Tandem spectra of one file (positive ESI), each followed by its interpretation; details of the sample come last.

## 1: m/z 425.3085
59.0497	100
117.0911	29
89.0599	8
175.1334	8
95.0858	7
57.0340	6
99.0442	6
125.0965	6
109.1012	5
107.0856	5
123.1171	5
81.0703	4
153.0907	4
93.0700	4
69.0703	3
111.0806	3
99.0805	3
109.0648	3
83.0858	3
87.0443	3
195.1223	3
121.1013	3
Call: Tentative: PPG (7) (C21H44O8, [M+H]+), CC(O)COC(C)COC(C)COC(C)COC(C)COC(C)COC(C)CO, or a close isomer. Class: Organic oxygen compounds > Organooxygen compounds. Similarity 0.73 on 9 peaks. Elutes at 2.9 min.
Peak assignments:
  175.1334 C9H19O3+
  117.0911 C6H13O2+
  99.0805 C6H11O+
  89.0599 C4H9O2+
  59.0497 C3H7O+
  57.0340 C3H5O+

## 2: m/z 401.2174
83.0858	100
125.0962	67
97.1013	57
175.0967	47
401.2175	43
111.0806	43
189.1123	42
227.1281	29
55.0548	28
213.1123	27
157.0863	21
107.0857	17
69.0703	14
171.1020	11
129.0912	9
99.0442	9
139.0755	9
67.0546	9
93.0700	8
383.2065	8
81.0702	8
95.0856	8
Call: Best ion formula, uncertain: C20H33O8+. Estimated probability 0.70. Elutes at 2.9 min.
Peak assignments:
  401.2175 precursor
  383.2065 C20H31O7+ (loss of H2O)
  227.1281 C12H19O4+
  213.1123 C11H17O4+
  189.1123 C9H17O4+
  175.0967 C8H15O4+
  171.1020 C9H15O3+
  157.0863 C8H13O3+
  139.0755 C8H11O2+
  129.0912 C7H13O2+
  125.0962 C8H13O+
  111.0806 C7H11O+
  107.0857 C8H11+
  99.0442 C5H7O2+
  97.1013 C7H13+
  95.0856 C7H11+
  93.0700 C7H9+
  83.0858 C6H11+
  81.0702 C6H9+
  69.0703 C5H9+
  67.0546 C5H7+
  55.0548 C4H7+

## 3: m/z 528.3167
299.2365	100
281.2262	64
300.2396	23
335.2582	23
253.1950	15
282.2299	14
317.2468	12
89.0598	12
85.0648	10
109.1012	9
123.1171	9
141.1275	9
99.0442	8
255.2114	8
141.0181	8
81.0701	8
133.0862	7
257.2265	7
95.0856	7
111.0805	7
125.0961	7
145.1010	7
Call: C27H46NO9+; most likely C27H42O9 as [M+NH4]+. No structure assigned. Class: Steroids and steroid derivatives. Estimated probability 0.98. Elutes at 2.9 min.
Peak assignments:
  335.2582 C21H35O3+
  317.2468 C21H33O2+
  299.2365 C21H31O+
  281.2262 C21H29+
  257.2265 C19H29+
  255.2114 C19H27+
  253.1950 C19H25+
  145.1010 C11H13+
  141.1275 C9H17O+
  141.0181 C6H5O4+
  133.0862 C6H13O3+
  125.0961 C8H13O+
  123.1171 C9H15+
  111.0805 C7H11O+
  109.1012 C8H13+
  99.0442 C5H7O2+
  95.0856 C7H11+
  89.0598 C4H9O2+
  85.0648 C5H9O+
  81.0701 C6H9+

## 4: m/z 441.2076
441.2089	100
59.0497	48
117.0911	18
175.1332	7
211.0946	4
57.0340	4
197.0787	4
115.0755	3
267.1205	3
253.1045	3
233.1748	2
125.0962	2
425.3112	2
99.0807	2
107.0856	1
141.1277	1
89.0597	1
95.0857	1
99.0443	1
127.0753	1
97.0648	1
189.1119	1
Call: C20H34NaO9+; most likely C20H34O9 as [M+Na]+. No structure assigned. Estimated probability 0.98. Elutes at 2.9 min.
Peak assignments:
  441.2089 precursor
  267.1205 C12H20NaO5+
  253.1045 C11H18NaO5+
  233.1748 C12H25O4+
  211.0946 C9H16NaO4+
  197.0787 C8H14NaO4+
  175.1332 C9H19O3+
  125.0962 C8H13O+
  117.0911 C6H13O2+
  115.0755 C6H11O2+
  59.0497 C3H7O+
  57.0340 C3H5O+

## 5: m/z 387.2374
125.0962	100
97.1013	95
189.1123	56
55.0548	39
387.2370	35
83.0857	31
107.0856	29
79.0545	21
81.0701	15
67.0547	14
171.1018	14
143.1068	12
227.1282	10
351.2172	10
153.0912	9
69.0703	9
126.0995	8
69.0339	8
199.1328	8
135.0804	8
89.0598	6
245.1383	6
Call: Ion formula C20H35O7+; adduct and structure open. Estimated probability 1.00. Elutes at 3.0 min.
Peak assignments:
  387.2370 precursor
  351.2172 C20H31O5+ (loss of 2 H2O)
  245.1383 C12H21O5+
  227.1282 C12H19O4+
  199.1328 C11H19O3+
  189.1123 C9H17O4+
  171.1018 C9H15O3+
  153.0912 C9H13O2+
  143.1068 C8H15O2+
  135.0804 C9H11O+
  125.0962 C8H13O+
  107.0856 C8H11+
  97.1013 C7H13+
  89.0598 C4H9O2+
  83.0857 C6H11+
  81.0701 C6H9+
  79.0545 C6H7+
  69.0703 C5H9+
  69.0339 C4H5O+
  67.0547 C5H7+
  55.0548 C4H7+

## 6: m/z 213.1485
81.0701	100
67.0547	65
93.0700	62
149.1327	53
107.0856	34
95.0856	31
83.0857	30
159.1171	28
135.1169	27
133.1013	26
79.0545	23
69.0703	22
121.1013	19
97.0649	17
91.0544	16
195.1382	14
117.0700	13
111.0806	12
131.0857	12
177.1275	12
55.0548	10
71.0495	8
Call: Ion formula C12H21O3+; adduct and structure open. Estimated probability 1.00. Elutes at 3.0 min.
Peak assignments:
  195.1382 C12H19O2+ (loss of H2O)
  177.1275 C12H17O+ (loss of 2 H2O)
  159.1171 C12H15+ (loss of 3 H2O)
  149.1327 C11H17+ (loss of CH2O2 + H2O)
  135.1169 C10H15+ (loss of C2H6O3)
  133.1013 C10H13+ (loss of C2H8O3)
  131.0857 C10H11+ (loss of C2H10O3)
  121.1013 C9H13+ (loss of C3H8O3)
  117.0700 C9H9+ (loss of C3H12O3)
  111.0806 C7H11O+
  107.0856 C8H11+
  97.0649 C6H9O+
  95.0856 C7H11+
  93.0700 C7H9+
  91.0544 C7H7+
  83.0857 C6H11+
  81.0701 C6H9+
  79.0545 C6H7+
  71.0495 C4H7O+
  69.0703 C5H9+
  67.0547 C5H7+
  55.0548 C4H7+

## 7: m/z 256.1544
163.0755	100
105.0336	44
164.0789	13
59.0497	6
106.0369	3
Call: C13H22NO4+; most likely C13H18O4 as [M+NH4]+. No structure assigned. Class: Benzene and substituted derivatives. Estimated probability 0.99. Elutes at 3.0 min.
Candidates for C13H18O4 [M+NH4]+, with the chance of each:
  1-(1-hydroxypropan-2-yloxy)propan-2-yl benzoate, CC(CO)OCC(C)OC(=O)c1ccccc1 (13%)
  1-(2-hydroxypropoxy)propan-2-yl benzoate, CC(O)COCC(C)OC(=O)c1ccccc1 (10%)
  2-(2-hydroxypropoxy)propyl benzoate, CC(O)COC(C)COC(=O)c1ccccc1 (8%)
  2-(1-hydroxypropan-2-yloxy)propyl benzoate, CC(CO)OC(C)COC(=O)c1ccccc1 (5%)
  none of these (64%)
Peak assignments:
  163.0755 C10H11O2+ (loss of C3H11NO2)
  105.0336 C7H5O+
  59.0497 C3H7O+

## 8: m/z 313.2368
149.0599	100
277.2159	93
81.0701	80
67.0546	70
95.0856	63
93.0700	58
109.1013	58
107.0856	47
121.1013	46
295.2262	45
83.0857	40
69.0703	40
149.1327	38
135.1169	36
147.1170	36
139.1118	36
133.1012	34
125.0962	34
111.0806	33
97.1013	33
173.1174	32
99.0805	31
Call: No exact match. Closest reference: FA 18:2;O3 ([M+H-H2O]+ 311.2217), shifted by +2.0157 (+H2). That gives C18H33O4+. Treat the relationship as a lead only. Elutes at 3.0 min.
Peak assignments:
  295.2262 C18H31O3+ (loss of H2O)
  277.2159 C18H29O2+ (loss of 2 H2O)
  149.1327 C11H17+
  147.1170 C11H15+
  139.1118 C9H15O+
  135.1169 C10H15+
  133.1012 C10H13+
  125.0962 C8H13O+
  121.1013 C9H13+
  111.0806 C7H11O+
  109.1013 C8H13+
  107.0856 C8H11+
  99.0805 C6H11O+
  97.1013 C7H13+
  95.0856 C7H11+
  93.0700 C7H9+
  83.0857 C6H11+
  81.0701 C6H9+
  69.0703 C5H9+
  67.0546 C5H7+

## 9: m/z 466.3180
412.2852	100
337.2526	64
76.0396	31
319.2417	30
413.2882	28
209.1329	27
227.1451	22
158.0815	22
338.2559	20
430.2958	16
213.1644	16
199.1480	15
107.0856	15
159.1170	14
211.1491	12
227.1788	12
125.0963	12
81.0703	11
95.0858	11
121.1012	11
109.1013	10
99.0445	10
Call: Level 3: C26H43NO6 | [M+H]+ | glycocholic acid or isomer | CC(CCC(=O)NCC(=O)O)C1CCC2C3C(O)CC4CC(O)CCC4(C)C3CC(O)C12C. Compound class: Lipids and lipid-like molecules / Steroids and steroid derivatives. Elutes at 3.0 min.
Peak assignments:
  430.2958 C26H40NO4+ (loss of 2 H2O)
  412.2852 C26H38NO3+ (loss of 3 H2O)
  337.2526 C24H33O+
  319.2417 C24H31+
  227.1788 C17H23+
  213.1644 C16H21+
  211.1491 C16H19+
  209.1329 C16H17+
  199.1480 C15H19+
  159.1170 C12H15+
  158.0815 C7H12NO3+
  121.1012 C9H13+
  109.1013 C8H13+
  107.0856 C8H11+
  95.0858 C7H11+
  81.0703 C6H9+
  76.0396 C2H6NO2+

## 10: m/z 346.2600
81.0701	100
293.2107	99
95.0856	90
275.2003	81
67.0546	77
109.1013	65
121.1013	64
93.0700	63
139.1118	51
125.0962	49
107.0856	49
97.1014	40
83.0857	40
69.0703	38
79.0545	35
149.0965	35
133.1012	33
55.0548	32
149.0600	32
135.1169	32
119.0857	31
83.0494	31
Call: C18H36NO5+; most likely C18H32O5 as [M+NH4]+. No structure assigned. Estimated probability 0.97. Elutes at 3.0 min.
Peak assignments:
  293.2107 C18H29O3+ (loss of 2 H2O + NH3)
  275.2003 C18H27O2+ (loss of H9NO3)
  149.0965 C10H13O+
  149.0600 C9H9O2+
  139.1118 C9H15O+
  135.1169 C10H15+
  133.1012 C10H13+
  125.0962 C8H13O+
  121.1013 C9H13+
  119.0857 C9H11+
  109.1013 C8H13+
  107.0856 C8H11+
  97.1014 C7H13+
  95.0856 C7H11+
  93.0700 C7H9+
  83.0857 C6H11+
  83.0494 C5H7O+
  81.0701 C6H9+
  79.0545 C6H7+
  69.0703 C5H9+
  67.0546 C5H7+
  55.0548 C4H7+

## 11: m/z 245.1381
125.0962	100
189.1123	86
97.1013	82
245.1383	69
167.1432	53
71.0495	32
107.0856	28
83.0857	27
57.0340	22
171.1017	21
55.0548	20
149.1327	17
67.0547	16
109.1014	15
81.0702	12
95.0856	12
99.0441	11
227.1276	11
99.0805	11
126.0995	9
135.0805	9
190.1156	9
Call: Ion formula C12H21O5+; adduct and structure open. Estimated probability 1.00. Elutes at 3.1 min.
Peak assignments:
  245.1383 precursor
  227.1276 C12H19O4+ (loss of H2O)
  189.1123 C9H17O4+ (loss of C3H4O)
  171.1017 C9H15O3+ (loss of C3H6O2)
  167.1432 C11H19O+ (loss of CH2O4)
  149.1327 C11H17+ (loss of CH4O5)
  135.0805 C9H11O+
  125.0962 C8H13O+
  109.1014 C8H13+
  107.0856 C8H11+
  99.0805 C6H11O+
  99.0441 C5H7O2+
  97.1013 C7H13+
  95.0856 C7H11+
  83.0857 C6H11+
  81.0702 C6H9+
  71.0495 C4H7O+
  67.0547 C5H7+
  57.0340 C3H5O+
  55.0548 C4H7+

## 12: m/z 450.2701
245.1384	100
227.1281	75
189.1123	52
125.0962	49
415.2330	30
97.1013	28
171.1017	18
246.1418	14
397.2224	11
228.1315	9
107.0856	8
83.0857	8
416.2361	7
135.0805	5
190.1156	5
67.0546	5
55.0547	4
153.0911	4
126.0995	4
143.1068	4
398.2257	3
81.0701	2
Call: Best ion formula, uncertain: C21H40NO9+. Elutes at 3.1 min.
Peak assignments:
  415.2330 C21H35O8+ (loss of H2O + NH3)
  397.2224 C21H33O7+ (loss of 2 H2O + NH3)
  245.1384 C12H21O5+
  227.1281 C12H19O4+
  189.1123 C9H17O4+
  171.1017 C9H15O3+
  153.0911 C9H13O2+
  135.0805 C9H11O+
  125.0962 C8H13O+
  107.0856 C8H11+
  97.1013 C7H13+
  83.0857 C6H11+
  67.0546 C5H7+
  55.0547 C4H7+

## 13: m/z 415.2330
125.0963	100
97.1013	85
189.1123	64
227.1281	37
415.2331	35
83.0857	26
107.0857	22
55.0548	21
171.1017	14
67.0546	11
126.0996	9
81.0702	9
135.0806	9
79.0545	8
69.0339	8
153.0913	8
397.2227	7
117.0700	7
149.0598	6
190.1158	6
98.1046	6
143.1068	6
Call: Ion formula C21H35O8+; adduct and structure open. Estimated probability 0.94. Elutes at 3.1 min.
Peak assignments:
  415.2331 precursor
  397.2227 C21H33O7+ (loss of H2O)
  227.1281 C12H19O4+
  189.1123 C9H17O4+
  171.1017 C9H15O3+
  153.0913 C9H13O2+
  149.0598 C9H9O2+
  143.1068 C8H15O2+
  135.0806 C9H11O+
  125.0963 C8H13O+
  117.0700 C9H9+
  107.0857 C8H11+
  97.1013 C7H13+
  83.0857 C6H11+
  81.0702 C6H9+
  79.0545 C6H7+
  69.0339 C4H5O+
  67.0546 C5H7+
  55.0548 C4H7+

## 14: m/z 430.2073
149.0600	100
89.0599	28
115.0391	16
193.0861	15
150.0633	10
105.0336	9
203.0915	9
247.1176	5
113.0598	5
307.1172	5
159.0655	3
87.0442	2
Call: C20H32NO9+; most likely C20H28O9 as [M+NH4]+. No structure assigned. Class: Benzene and substituted derivatives. Estimated probability 0.96. Elutes at 3.1 min.
Candidates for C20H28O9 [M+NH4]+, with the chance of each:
  O=C(CCCC(=O)OCCOCCOC(=O)c1ccccc1)OCCOCCO (in silico) (12%)
  none of these (88%)
Peak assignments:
  247.1176 C11H19O6+
  203.0915 C9H15O5+
  193.0861 C11H13O3+
  149.0600 C9H9O2+
  115.0391 C5H7O3+
  113.0598 C6H9O2+
  105.0336 C7H5O+
  89.0599 C4H9O2+

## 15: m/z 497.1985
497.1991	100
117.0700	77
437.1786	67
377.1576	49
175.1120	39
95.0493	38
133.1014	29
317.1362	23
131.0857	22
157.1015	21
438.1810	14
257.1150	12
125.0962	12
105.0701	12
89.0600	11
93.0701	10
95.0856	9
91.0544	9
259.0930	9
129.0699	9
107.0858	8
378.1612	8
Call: C22H34NaO11+; most likely C22H34O11 as [M+Na]+. No structure assigned. Estimated probability 0.97. Elutes at 3.1 min.
Peak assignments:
  497.1991 precursor
  437.1786 C20H30NaO9+ (loss of C2H4O2)
  377.1576 C18H26NaO7+
  317.1362 C16H22NaO5+
  259.0930 C13H16NaO4+
  257.1150 C14H18NaO3+
  175.1120 C12H15O+
  157.1015 C12H13+
  133.1014 C10H13+
  131.0857 C10H11+
  129.0699 C10H9+
  125.0962 C8H13O+
  117.0700 C9H9+
  107.0858 C8H11+
  105.0701 C8H9+
  95.0856 C7H11+
  95.0493 C6H7O+
  93.0701 C7H9+
  91.0544 C7H7+
  89.0600 C4H9O2+

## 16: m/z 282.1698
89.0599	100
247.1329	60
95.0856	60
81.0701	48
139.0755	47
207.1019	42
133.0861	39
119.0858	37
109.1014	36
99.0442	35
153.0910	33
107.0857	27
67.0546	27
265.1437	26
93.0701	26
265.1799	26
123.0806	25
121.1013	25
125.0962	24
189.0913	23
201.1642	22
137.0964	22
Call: C15H24NO4+; most likely C15H20O4 as [M+NH4]+. No structure assigned. Estimated probability 0.98. Elutes at 3.1 min.
Peak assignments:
  265.1437 C15H21O4+ (loss of NH3)
  247.1329 C15H19O3+ (loss of H2O + NH3)
  207.1019 C12H15O3+ (loss of C3H9NO)
  189.0913 C12H13O2+ (loss of C3H11NO2)
  153.0910 C9H13O2+
  139.0755 C8H11O2+
  137.0964 C9H13O+
  125.0962 C8H13O+
  123.0806 C8H11O+
  121.1013 C9H13+
  119.0858 C9H11+
  109.1014 C8H13+
  107.0857 C8H11+
  99.0442 C5H7O2+
  95.0856 C7H11+
  93.0701 C7H9+
  81.0701 C6H9+
  67.0546 C5H7+

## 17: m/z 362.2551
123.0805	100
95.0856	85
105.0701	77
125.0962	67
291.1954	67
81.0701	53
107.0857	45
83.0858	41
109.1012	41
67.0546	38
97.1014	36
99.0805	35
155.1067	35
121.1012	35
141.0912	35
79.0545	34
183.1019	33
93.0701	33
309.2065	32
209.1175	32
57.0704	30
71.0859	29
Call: C18H36NO6+; most likely C18H32O6 as [M+NH4]+. No structure assigned. Estimated probability 0.99. Elutes at 3.1 min.
Peak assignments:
  309.2065 C18H29O4+ (loss of 2 H2O + NH3)
  291.1954 C18H27O3+ (loss of H9NO3)
  183.1019 C10H15O3+
  155.1067 C9H15O2+
  141.0912 C8H13O2+
  125.0962 C8H13O+
  123.0805 C8H11O+
  121.1012 C9H13+
  109.1012 C8H13+
  107.0857 C8H11+
  105.0701 C8H9+
  99.0805 C6H11O+
  97.1014 C7H13+
  95.0856 C7H11+
  93.0701 C7H9+
  83.0858 C6H11+
  81.0701 C6H9+
  79.0545 C6H7+
  71.0859 C5H11+
  67.0546 C5H7+
  57.0704 C4H9+

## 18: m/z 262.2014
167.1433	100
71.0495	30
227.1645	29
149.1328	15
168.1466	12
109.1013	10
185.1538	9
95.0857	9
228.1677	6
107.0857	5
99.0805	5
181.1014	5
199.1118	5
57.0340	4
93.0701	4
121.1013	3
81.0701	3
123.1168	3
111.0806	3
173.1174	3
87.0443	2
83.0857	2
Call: C13H28NO4+; most likely C13H24O4 as [M+NH4]+. No structure assigned. Estimated probability 0.93. Elutes at 3.1 min.
Peak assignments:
  227.1645 C13H23O3+ (loss of H2O + NH3)
  185.1538 C11H21O2+ (loss of C2H7NO2)
  167.1433 C11H19O+ (loss of C2H9NO3)
  149.1328 C11H17+
  109.1013 C8H13+
  107.0857 C8H11+
  99.0805 C6H11O+
  95.0857 C7H11+
  71.0495 C4H7O+

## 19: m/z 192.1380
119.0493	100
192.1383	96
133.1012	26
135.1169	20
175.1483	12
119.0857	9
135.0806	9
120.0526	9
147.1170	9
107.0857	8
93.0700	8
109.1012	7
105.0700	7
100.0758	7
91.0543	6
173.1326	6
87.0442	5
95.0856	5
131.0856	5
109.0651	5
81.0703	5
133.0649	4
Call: Ion formula C12H18NO+; adduct and structure open. Estimated probability 1.00. Elutes at 3.1 min.
Peak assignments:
  192.1383 precursor
  147.1170 C11H15+ (loss of CH3NO)
  135.1169 C10H15+ (loss of C2H3NO)
  135.0806 C9H11O+ (loss of C3H7N)
  133.1012 C10H13+ (loss of C2H5NO)
  133.0649 C9H9O+ (loss of C3H9N)
  131.0856 C10H11+ (loss of C2H7NO)
  119.0857 C9H11+ (loss of C3H7NO)
  119.0493 C8H7O+ (loss of C4H11N)
  109.1012 C8H13+ (loss of C4H5NO)
  109.0651 C7H9O+ (loss of C5H9N)
  107.0857 C8H11+ (loss of C4H7NO)
  105.0700 C8H9+ (loss of C4H9NO)
  100.0758 C5H10NO+ (loss of C7H8)
  95.0856 C7H11+ (loss of C5H7NO)
  93.0700 C7H9+ (loss of C5H9NO)
  91.0543 C7H7+
  81.0703 C6H9+

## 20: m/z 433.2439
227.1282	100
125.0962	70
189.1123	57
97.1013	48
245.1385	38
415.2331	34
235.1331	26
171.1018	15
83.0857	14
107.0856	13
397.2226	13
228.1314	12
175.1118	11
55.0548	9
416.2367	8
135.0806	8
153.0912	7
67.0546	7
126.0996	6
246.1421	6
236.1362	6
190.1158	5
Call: Best ion formula, uncertain: C21H37O9+. Elutes at 3.1 min.
Peak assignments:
  415.2331 C21H35O8+ (loss of H2O)
  397.2226 C21H33O7+ (loss of 2 H2O)
  245.1385 C12H21O5+
  235.1331 C14H19O3+
  227.1282 C12H19O4+
  189.1123 C9H17O4+
  175.1118 C12H15O+
  171.1018 C9H15O3+
  153.0912 C9H13O2+
  135.0806 C9H11O+
  125.0962 C8H13O+
  107.0856 C8H11+
  97.1013 C7H13+
  83.0857 C6H11+
  67.0546 C5H7+
  55.0548 C4H7+

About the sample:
Sample origin: Homo sapiens
Mass spectrometer: Q Exactive
Material: feces
Time: day 7
Method: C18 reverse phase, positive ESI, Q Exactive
Extract: ethanol-water (9:1)
Keywords: SEED, untargeted metabolomics, fecal
Accession: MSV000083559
